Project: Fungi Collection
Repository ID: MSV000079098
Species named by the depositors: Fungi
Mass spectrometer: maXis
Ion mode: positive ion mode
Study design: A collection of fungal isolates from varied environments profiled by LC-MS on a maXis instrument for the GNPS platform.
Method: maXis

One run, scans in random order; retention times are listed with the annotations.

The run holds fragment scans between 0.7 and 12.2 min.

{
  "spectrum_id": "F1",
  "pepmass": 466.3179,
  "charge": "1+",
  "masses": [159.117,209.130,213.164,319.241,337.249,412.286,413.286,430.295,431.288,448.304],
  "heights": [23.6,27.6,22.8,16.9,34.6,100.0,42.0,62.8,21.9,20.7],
  "label": ["C12H15+","C16H17+","C16H21+","C24H31+","C24H33O+","C26H38NO3+","","C26H40NO4+","","C26H42NO5+"]
}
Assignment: Ion formula C26H44NO6+; adduct and structure open. Class: Steroids and steroid derivatives. It comes off at 3.5 min.

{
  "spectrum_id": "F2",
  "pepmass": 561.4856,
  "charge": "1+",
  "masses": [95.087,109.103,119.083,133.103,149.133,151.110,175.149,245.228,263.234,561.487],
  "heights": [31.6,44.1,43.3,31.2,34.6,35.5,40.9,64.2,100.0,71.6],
  "label": ["","C8H13+","","C10H13+","C11H17+","C10H15O+","C13H19+","C18H29+","C18H31O+","precursor"]
}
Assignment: Ion formula C36H65O4+; adduct and structure open. Class: Fatty Acyls. It comes off at 8.0 min.

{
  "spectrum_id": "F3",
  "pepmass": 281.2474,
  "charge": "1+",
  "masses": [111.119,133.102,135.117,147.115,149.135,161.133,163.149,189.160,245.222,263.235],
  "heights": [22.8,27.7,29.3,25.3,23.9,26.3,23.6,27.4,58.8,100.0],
  "label": ["","C10H13+","C10H15+","C11H15+","","","C12H19+","","","C18H31O+"]
}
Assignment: Ion formula C18H33O2+; adduct and structure open. It comes off at 8.0 min.

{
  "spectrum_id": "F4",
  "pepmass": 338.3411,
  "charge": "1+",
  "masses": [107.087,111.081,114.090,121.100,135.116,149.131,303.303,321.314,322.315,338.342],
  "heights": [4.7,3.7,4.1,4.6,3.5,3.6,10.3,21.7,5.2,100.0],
  "label": ["","C7H11O+","C6H12NO+","C9H13+","C10H15+","C11H17+","C22H39+","C22H41O+","","precursor"]
}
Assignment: [M+H]+ of FA 22:1 amide, C22H43NO. It comes off at 9.3 min.

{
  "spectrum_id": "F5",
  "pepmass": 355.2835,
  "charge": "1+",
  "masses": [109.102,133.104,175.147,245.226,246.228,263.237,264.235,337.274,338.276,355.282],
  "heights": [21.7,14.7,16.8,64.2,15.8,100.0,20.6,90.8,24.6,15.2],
  "label": ["C8H13+","","C13H19+","C18H29+","","C18H31O+","","C21H37O3+","","precursor"]
}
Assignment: Ion C21H39O4+, likely [M+H]+ of C21H38O4; structure open. Class: Fatty Acyls. It comes off at 7.4 min.

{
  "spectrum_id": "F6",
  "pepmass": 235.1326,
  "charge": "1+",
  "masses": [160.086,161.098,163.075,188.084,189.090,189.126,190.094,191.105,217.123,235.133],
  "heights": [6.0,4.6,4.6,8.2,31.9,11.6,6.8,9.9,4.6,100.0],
  "label": ["","C11H13O+","C10H11O2+","","C12H13O2+","C13H17O+","","C12H15O2+","C14H17O2+","precursor"]
}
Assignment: Ion formula C14H19O3+; adduct and structure open. It comes off at 3.0 min.

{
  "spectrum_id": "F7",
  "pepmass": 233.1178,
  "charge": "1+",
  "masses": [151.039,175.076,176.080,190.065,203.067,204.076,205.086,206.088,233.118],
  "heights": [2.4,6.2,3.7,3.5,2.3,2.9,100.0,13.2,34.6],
  "label": ["","C11H11O2+","","","","","C12H13O3+","","precursor"]
}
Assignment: Ion formula C14H17O3+; adduct and structure open. It comes off at 3.6 min.
